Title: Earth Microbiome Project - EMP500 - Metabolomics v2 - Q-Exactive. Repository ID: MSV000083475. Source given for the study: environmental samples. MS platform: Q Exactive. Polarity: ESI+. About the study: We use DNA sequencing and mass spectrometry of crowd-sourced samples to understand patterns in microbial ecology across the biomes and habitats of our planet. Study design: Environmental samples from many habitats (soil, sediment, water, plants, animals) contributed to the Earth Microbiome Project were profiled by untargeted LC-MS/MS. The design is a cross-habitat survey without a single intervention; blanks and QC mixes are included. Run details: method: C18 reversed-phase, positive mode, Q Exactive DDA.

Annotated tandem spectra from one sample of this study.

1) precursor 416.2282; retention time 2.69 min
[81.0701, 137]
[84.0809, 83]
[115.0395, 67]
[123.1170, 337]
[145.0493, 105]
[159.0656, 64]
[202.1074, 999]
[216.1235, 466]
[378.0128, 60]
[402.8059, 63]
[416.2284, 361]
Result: Ion formula C20H34NO8+; adduct and structure open.
Peak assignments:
  m/z 81.0701 C6H9+
  m/z 84.0809 C5H10N+
  m/z 115.0395 C5H7O3+
  m/z 123.1170 C9H15+
  m/z 145.0493 C6H9O4+
  m/z 159.0656 C7H11O4+
  m/z 202.1074 C9H16NO4+
  m/z 216.1235 C10H18NO4+
  m/z 416.2284 precursor

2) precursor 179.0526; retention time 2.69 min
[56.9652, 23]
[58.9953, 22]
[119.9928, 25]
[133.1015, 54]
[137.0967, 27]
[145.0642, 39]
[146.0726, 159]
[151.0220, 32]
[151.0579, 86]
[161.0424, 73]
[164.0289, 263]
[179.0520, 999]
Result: Likely formula C10H10OS ([M+H]+, ion C10H11OS+).
Ranked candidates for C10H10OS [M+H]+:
  6-Methylthiochroman-4-one, Cc1ccc2c(c1)C(=O)CCS2, p=0.49
  something else, p=0.51
Peak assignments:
  m/z 58.9953 C2H3S+ (loss of C8H8O)
  m/z 145.0642 C10H9O+ (loss of H2S)
  m/z 146.0726 C10H10O+•
  m/z 151.0220 C8H7OS+ (loss of C2H4)
  m/z 151.0579 C9H11S+ (loss of CO)
  m/z 161.0424 C10H9S+ (loss of H2O)
  m/z 164.0289 C9H8OS+•
  m/z 179.0520 precursor

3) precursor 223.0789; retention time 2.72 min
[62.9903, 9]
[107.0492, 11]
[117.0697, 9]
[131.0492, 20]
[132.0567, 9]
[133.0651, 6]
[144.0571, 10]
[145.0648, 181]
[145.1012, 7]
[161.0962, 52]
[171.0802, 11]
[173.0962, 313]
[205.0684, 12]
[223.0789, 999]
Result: Best ion formula, uncertain: C12H15O2S+.
Peak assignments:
  m/z 131.0492 C9H7O+ (loss of C3H8OS)
  m/z 145.0648 C10H9O+ (loss of C2H6OS)
  m/z 161.0962 C11H13O+ (loss of CH2OS)
  m/z 173.0962 C12H13O+ (loss of H2OS)
  m/z 223.0789 precursor

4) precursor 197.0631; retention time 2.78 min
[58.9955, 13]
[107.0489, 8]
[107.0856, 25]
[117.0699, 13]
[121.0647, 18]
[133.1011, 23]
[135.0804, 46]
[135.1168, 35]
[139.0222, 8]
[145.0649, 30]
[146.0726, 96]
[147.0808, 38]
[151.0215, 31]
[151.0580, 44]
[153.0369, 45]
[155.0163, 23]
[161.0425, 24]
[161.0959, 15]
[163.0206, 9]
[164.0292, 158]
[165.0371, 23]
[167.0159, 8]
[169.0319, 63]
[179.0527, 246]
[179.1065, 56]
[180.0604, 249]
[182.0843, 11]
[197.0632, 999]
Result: Ion formula C10H13O2S+; adduct and structure open.
Peak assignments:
  m/z 58.9955 C2H3S+ (loss of C8H10O2)
  m/z 107.0856 C8H11+ (loss of C2H2O2S)
  m/z 117.0699 C9H9+ (loss of CH4O2S)
  m/z 121.0647 C8H9O+ (loss of C2H4OS)
  m/z 133.1011 C10H13+ (loss of O2S)
  m/z 135.0804 C9H11O+ (loss of CH2OS)
  m/z 145.0649 C10H9O+ (loss of H4OS)
  m/z 146.0726 C10H10O+•
  m/z 147.0808 C10H11O+ (loss of H2OS)
  m/z 151.0215 C8H7OS+ (loss of C2H6O)
  m/z 151.0580 C9H11S+ (loss of CH2O2)
  m/z 153.0369 C8H9OS+ (loss of C2H4O)
  m/z 155.0163 C7H7O2S+ (loss of C3H6)
  m/z 161.0425 C10H9S+ (loss of 2 H2O)
  m/z 164.0292 C9H8OS+•
  m/z 165.0371 C9H9OS+ (loss of CH4O)
  m/z 169.0319 C8H9O2S+ (loss of C2H4)
  m/z 179.0527 C10H11OS+ (loss of H2O)
  m/z 180.0604 C10H12OS+•
  m/z 197.0632 precursor

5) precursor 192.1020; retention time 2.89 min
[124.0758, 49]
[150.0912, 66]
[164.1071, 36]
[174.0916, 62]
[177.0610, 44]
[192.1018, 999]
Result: Ion formula C11H14NO2+; adduct and structure open.
Peak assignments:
  m/z 124.0758 C7H10NO+ (loss of C4H4O)
  m/z 150.0912 C9H12NO+ (loss of C2H2O)
  m/z 164.1071 C10H14NO+ (loss of CO)
  m/z 174.0916 C11H12NO+ (loss of H2O)
  m/z 192.1018 precursor

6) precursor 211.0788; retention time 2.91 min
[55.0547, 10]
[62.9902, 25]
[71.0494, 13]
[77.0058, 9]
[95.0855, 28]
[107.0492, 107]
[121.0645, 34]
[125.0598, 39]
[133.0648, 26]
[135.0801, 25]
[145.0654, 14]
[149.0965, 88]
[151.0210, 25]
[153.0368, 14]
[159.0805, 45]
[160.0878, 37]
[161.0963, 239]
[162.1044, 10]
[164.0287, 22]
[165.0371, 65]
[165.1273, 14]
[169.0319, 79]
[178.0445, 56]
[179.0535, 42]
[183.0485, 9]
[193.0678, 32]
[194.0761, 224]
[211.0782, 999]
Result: Ion formula C11H15O2S+; adduct and structure open.
Peak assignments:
  m/z 55.0547 C4H7+ (loss of C7H8O2S)
  m/z 62.9902 CH3OS+ (loss of C10H12O)
  m/z 71.0494 C4H7O+ (loss of C7H8OS)
  m/z 95.0855 C7H11+ (loss of C4H4O2S)
  m/z 107.0492 C7H7O+ (loss of C4H8OS)
  m/z 121.0645 C8H9O+ (loss of C3H6OS)
  m/z 125.0598 C7H9O2+ (loss of C4H6S)
  m/z 133.0648 C9H9O+ (loss of C2H6OS)
  m/z 135.0801 C9H11O+ (loss of C2H4OS)
  m/z 145.0654 C10H9O+ (loss of CH6OS)
  m/z 149.0965 C10H13O+ (loss of CH2OS)
  m/z 151.0210 C8H7OS+ (loss of C3H8O)
  m/z 153.0368 C8H9OS+ (loss of C3H6O)
  m/z 159.0805 C11H11O+ (loss of H4OS)
  m/z 160.0878 C11H12O+•
  m/z 161.0963 C11H13O+ (loss of H2OS)
  m/z 165.0371 C9H9OS+ (loss of C2H6O)
  m/z 169.0319 C8H9O2S+ (loss of C3H6)
  m/z 178.0445 C10H10OS+•
  m/z 179.0535 C10H11OS+ (loss of CH4O)
  m/z 193.0678 C11H13OS+ (loss of H2O)
  m/z 194.0761 C11H14OS+•
  m/z 211.0782 precursor

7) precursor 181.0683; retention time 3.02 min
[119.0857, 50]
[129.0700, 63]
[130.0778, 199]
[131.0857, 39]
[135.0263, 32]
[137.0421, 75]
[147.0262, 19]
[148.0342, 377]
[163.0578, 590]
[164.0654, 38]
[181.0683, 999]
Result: Ion formula C10H13OS+; adduct and structure open.
Peak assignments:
  m/z 119.0857 C9H11+ (loss of CH2OS)
  m/z 129.0700 C10H9+ (loss of H4OS)
  m/z 130.0778 C10H10+•
  m/z 131.0857 C10H11+ (loss of H2OS)
  m/z 135.0263 C8H7S+ (loss of C2H6O)
  m/z 137.0421 C8H9S+ (loss of C2H4O)
  m/z 148.0342 C9H8S+•
  m/z 163.0578 C10H11S+ (loss of H2O)
  m/z 181.0683 precursor

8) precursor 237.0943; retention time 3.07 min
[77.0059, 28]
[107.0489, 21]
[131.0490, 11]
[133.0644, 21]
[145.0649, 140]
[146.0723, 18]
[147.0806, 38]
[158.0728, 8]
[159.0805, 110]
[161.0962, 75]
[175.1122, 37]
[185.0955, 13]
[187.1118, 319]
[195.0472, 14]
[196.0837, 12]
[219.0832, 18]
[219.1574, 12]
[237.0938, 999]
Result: Best ion formula, uncertain: C13H17O2S+.
Peak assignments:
  m/z 77.0059 C2H5OS+ (loss of C11H12O)
  m/z 107.0489 C7H7O+ (loss of C6H10OS)
  m/z 133.0644 C9H9O+ (loss of C4H8OS)
  m/z 145.0649 C10H9O+ (loss of C3H8OS)
  m/z 147.0806 C10H11O+ (loss of C3H6OS)
  m/z 159.0805 C11H11O+ (loss of C2H6OS)
  m/z 161.0962 C11H13O+ (loss of C2H4OS)
  m/z 175.1122 C12H15O+ (loss of CH2OS)
  m/z 187.1118 C13H15O+ (loss of H2OS)
  m/z 195.0472 C10H11O2S+ (loss of C3H6)
  m/z 219.0832 C13H15OS+ (loss of H2O)
  m/z 237.0938 precursor
